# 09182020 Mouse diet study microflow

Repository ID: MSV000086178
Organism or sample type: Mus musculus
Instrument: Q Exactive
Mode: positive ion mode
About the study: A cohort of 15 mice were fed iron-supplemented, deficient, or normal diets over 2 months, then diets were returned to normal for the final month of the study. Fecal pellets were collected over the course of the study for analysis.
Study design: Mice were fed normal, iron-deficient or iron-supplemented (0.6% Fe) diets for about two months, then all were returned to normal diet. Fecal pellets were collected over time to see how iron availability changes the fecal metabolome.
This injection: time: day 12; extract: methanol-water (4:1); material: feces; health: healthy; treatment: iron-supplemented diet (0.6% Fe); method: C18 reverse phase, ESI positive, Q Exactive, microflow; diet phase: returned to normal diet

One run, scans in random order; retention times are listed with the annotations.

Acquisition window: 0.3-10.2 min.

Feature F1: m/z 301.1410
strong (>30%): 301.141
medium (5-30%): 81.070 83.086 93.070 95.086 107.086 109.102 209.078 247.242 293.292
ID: Ion C16H22NaO4+, likely [M+Na]+ of C16H22O4; structure open. RT = 6.6 min.
Assigned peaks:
  301.141: precursor
  209.078: C9H14NaO4+ loss of C7H8
  109.102: C8H13+ loss of C8H9NaO4
  107.086: C8H11+ loss of C8H11NaO4
  95.086: C7H11+
  93.070: C7H9+
  83.086: C6H11+
  81.070: C6H9+

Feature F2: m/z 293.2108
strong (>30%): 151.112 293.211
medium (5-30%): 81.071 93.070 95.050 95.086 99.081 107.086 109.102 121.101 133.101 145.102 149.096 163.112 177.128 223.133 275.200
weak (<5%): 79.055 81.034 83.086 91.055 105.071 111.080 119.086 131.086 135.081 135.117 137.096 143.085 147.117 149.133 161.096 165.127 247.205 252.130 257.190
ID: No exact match. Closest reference: FA 18:3;O ([M+H-H2O]+ 277.2162), shifted by +15.9949 (+O). That gives C18H29O3+. The link is tentative. RT = 6.0 min.
Assigned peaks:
  293.211: precursor
  257.190: C18H25O+ loss of 2 H2O
  247.205: C17H27O+ loss of CH2O2
  223.133: C13H19O3+ loss of C5H10
  177.128: C12H17O+ loss of C6H12O2
  165.127: C11H17O+ loss of C7H12O2
  163.112: C11H15O+ loss of C7H14O2
  161.096: C11H13O+ loss of C7H16O2
  151.112: C10H15O+ loss of C8H14O2
  149.133: C11H17+ loss of C7H12O3
  149.096: C10H13O+ loss of C8H16O2
  147.117: C11H15+ loss of C7H14O3
  145.102: C11H13+ loss of C7H16O3
  137.096: C9H13O+ loss of C9H16O2
  135.081: C9H11O+ loss of C9H18O2
  133.101: C10H13+ loss of C8H16O3
  131.086: C10H11+ loss of C8H18O3
  119.086: C9H11+ loss of C9H18O3
  111.080: C7H11O+ loss of C11H18O2
  109.102: C8H13+ loss of C10H16O3
  107.086: C8H11+ loss of C10H18O3
  105.071: C8H9+ loss of C10H20O3
  99.081: C6H11O+ loss of C12H18O2
  95.086: C7H11+ loss of C11H18O3
  95.050: C6H7O+ loss of C12H22O2
  93.070: C7H9+
  91.055: C7H7+
  83.086: C6H11+
  81.071: C6H9+
  79.055: C6H7+

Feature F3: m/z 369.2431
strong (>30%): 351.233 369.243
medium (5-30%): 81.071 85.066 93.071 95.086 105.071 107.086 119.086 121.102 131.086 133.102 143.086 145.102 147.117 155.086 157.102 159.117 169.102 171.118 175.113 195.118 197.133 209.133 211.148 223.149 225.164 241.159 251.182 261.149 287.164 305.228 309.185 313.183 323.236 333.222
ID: Tentative composition C24H33O3+. RT = 4.4 min.
Assigned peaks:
  369.243: precursor
  351.233: C24H31O2+ loss of H2O
  333.222: C24H29O+ loss of 2 H2O
  309.185: C21H25O2+ loss of C3H8O
  287.164: C18H23O3+ loss of C6H10
  261.149: C16H21O3+ loss of C8H12
  241.159: C17H21O+ loss of C7H12O2
  225.164: C17H21+ loss of C7H12O3
  223.149: C17H19+ loss of C7H14O3
  211.148: C16H19+ loss of C8H14O3
  209.133: C16H17+ loss of C8H16O3
  197.133: C15H17+ loss of C9H16O3
  195.118: C15H15+ loss of C9H18O3
  175.113: C12H15O+ loss of C12H18O2
  171.118: C13H15+ loss of C11H18O3
  169.102: C13H13+
  159.117: C12H15+
  157.102: C12H13+
  155.086: C12H11+
  147.117: C11H15+
  145.102: C11H13+
  143.086: C11H11+
  133.102: C10H13+
  131.086: C10H11+
  119.086: C9H11+
  107.086: C8H11+
  105.071: C8H9+
  95.086: C7H11+
  93.071: C7H9+
  85.066: C5H9O+
  81.071: C6H9+

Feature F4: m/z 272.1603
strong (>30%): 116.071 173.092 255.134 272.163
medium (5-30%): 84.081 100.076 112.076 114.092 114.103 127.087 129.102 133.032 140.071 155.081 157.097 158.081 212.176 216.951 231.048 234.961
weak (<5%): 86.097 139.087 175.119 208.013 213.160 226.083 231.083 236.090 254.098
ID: Ion C12H22N3O4+, likely [M+H]+ of C12H21N3O4; structure open. RT = 0.3 min.
Assigned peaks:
  272.163: precursor
  255.134: C12H19N2O4+ loss of NH3
  173.092: C7H13N2O3+ loss of C5H9NO
  158.081: C7H12NO3+ loss of C5H10N2O
  157.097: C7H13N2O2+ loss of C5H9NO2
  155.081: C7H11N2O2+ loss of C5H11NO2
  140.071: C7H10NO2+ loss of C5H12N2O2
  129.102: C6H13N2O+ loss of C6H9NO3
  127.087: C6H11N2O+ loss of C6H11NO3
  116.071: C5H10NO2+ loss of C7H12N2O2
  114.103: C5H12N3+ loss of C7H10O4
  114.092: C6H12NO+ loss of C6H10N2O3
  112.076: C6H10NO+ loss of C6H12N2O3
  100.076: C5H10NO+ loss of C7H12N2O3
  86.097: C5H12N+ loss of C7H10N2O4
  84.081: C5H10N+ loss of C7H12N2O4

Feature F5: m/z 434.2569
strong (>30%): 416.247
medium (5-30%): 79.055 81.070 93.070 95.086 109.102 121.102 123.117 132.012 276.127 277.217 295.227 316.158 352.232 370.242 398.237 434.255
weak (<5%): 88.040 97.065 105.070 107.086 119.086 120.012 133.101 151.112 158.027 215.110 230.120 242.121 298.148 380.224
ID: Ion C21H40NO6S+, likely [M+H]+ of C21H39NO6S; structure open. RT = 4.4 min.
Assigned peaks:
  434.255: precursor
  416.247: C21H38NO5S+ loss of H2O
  398.237: C21H36NO4S+ loss of 2 H2O
  370.242: C20H36NO3S+ loss of CH2O2 + H2O
  352.232: C20H34NO2S+ loss of CH6O4
  316.158: C15H26NO4S+ loss of C6H14O2
  295.227: C18H31O3+ loss of C3H9NO3S
  277.217: C18H29O2+ loss of C3H11NO4S
  276.127: C12H22NO4S+ loss of C9H18O2
  242.121: C12H20NO2S+ loss of C9H20O4
  132.012: C4H6NO2S+
  123.117: C9H15+
  109.102: C8H13+
  107.086: C8H11+
  95.086: C7H11+
  93.070: C7H9+
  81.070: C6H9+
  79.055: C6H7+

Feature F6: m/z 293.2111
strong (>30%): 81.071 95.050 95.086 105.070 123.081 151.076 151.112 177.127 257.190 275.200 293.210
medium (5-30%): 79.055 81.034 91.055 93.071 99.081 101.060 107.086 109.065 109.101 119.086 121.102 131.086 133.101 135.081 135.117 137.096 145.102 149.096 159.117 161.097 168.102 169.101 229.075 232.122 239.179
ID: Level 3: C18H28O3 | [M+H]+ | 8-[3-oxo-2-[(E)-pent-2-enyl]cyclopenten-1-yl]octanoic acid or isomer | CCC=CCC1=C(CCCCCCCC(=O)O)CCC1=O. RT = 4.1 min.
Assigned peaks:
  293.210: precursor
  275.200: C18H27O2+ loss of H2O
  257.190: C18H25O+ loss of 2 H2O
  177.127: C12H17O+ loss of C6H12O2
  159.117: C12H15+ loss of C6H14O3
  149.096: C10H13O+ loss of C8H16O2
  145.102: C11H13+ loss of C7H16O3
  137.096: C9H13O+ loss of C9H16O2
  135.081: C9H11O+ loss of C9H18O2
  133.101: C10H13+ loss of C8H16O3
  131.086: C10H11+ loss of C8H18O3
  123.081: C8H11O+ loss of C10H18O2
  119.086: C9H11+ loss of C9H18O3
  109.101: C8H13+ loss of C10H16O3
  109.065: C7H9O+ loss of C11H20O2
  107.086: C8H11+ loss of C10H18O3
  105.070: C8H9+ loss of C10H20O3
  95.086: C7H11+ loss of C11H18O3
  95.050: C6H7O+ loss of C12H22O2
  93.071: C7H9+
  91.055: C7H7+
  81.071: C6H9+
  79.055: C6H7+

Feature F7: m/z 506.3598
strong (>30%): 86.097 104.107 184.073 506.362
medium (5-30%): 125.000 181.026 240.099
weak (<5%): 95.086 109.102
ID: Ion C26H53NO6P+, likely [M+H]+ of C26H52NO6P; structure open. RT = 6.3 min.
Assigned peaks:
  506.362: precursor
  240.099: C8H19NO5P+
  184.073: C5H15NO4P+
  181.026: C5H10O5P+
  125.000: C2H6O4P+
  104.107: C5H14NO+
  86.097: C5H12N+
